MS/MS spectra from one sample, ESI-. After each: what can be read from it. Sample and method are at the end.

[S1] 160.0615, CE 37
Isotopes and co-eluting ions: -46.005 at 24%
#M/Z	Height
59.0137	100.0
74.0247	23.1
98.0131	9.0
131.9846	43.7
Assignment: Composition C6H10NO4-; not identified further. It comes off at 29.2 min.
Peak formulas, by exact mass: 59.0137: C2H3O2-; 74.0247: C2H4NO2- (C4H6O2 lost)

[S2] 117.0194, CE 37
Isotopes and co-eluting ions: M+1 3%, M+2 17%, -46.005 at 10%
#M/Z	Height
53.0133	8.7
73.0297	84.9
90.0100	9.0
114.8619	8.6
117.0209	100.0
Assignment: Composition C4H5O4-; not identified further. It comes off at 29.4 min.
Peak formulas, by exact mass: 73.0297: C3H5O2- (CO2 lost)

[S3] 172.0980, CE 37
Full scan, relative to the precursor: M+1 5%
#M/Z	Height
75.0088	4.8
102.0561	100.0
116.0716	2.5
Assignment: Ion C8H14NO3-, likely [M-H]- of C8H15NO3; structure open. It comes off at 29.4 min.
Peak formulas, by exact mass: 75.0088: C2H3O3- (C6H11N lost); 102.0561: C4H8NO2- (C4H6O lost)

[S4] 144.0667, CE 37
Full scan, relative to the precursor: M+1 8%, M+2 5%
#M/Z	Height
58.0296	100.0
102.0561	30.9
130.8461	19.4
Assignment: Ion C6H10NO3-, likely [M-H]- of C6H11NO3; structure open. It comes off at 29.4 min.
Peak formulas, by exact mass: 58.0296: C2H4NO- (C4H6O2 lost); 102.0561: C4H8NO2- (C2H2O lost)
Structure candidates for C6H11NO3 [M-H]-, most likely first: 30% 2-acetamidobutanoic acid, CCC(NC(C)=O)C(=O)O; 22% 4-acetamidobutanoate, CC(=O)NCCCC(=O)O; 48% something else

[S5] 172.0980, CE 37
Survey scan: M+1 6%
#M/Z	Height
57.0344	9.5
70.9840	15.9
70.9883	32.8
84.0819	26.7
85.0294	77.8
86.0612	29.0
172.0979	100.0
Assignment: Composition C8H14NO3-; not identified further. It comes off at 29.5 min.
Peak formulas, by exact mass: 57.0344: C3H5O-; 84.0819: C5H10N- (C3H4O3 lost); 85.0294: C4H5O2- (C4H9NO lost); 86.0612: C4H8NO- (C4H6O2 lost); 172.0979: precursor

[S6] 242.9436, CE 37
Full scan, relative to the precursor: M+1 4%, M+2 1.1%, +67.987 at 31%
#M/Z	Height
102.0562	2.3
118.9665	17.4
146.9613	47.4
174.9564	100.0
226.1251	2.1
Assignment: Not annotated. It comes off at 29.6 min.

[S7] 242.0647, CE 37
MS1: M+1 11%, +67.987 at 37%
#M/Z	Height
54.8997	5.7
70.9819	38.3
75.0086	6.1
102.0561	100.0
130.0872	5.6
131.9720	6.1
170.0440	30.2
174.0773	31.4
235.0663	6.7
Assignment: Ion C8H13NNaO6-, likely [M-H+HCOONa]- of C7H13NO4; structure open. Another ion of the same compound would help confirm this. It comes off at 29.6 min.
Peak formulas, by exact mass: 75.0086: C2H3O3-; 102.0561: C4H8NO2-; 130.0872: C6H12NO2-; 170.0440: C5H9NNaO4- (C3H4O2 lost); 174.0773: C7H12NO4- (CHNaO2 lost)

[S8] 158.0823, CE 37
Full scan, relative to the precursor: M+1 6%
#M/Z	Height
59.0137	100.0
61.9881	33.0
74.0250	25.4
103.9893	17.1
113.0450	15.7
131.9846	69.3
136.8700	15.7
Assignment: Composition C7H12NO3-; not identified further. It comes off at 29.7 min.
Peak formulas, by exact mass: 59.0137: C2H3O2- (C5H9NO lost); 74.0250: C2H4NO2- (C5H8O lost)

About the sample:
Species: Mus musculus
Mass spectrometer: Thermo Q Exactive Plus Orbitrap
Time: 60 min after glutamine
Genotype: GLS2 knockout
Material: primary hepatocytes
Treatment: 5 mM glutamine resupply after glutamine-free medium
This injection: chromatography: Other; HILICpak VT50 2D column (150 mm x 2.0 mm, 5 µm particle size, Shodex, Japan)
Study: GLS2KO vs WT mouse hepatocytes
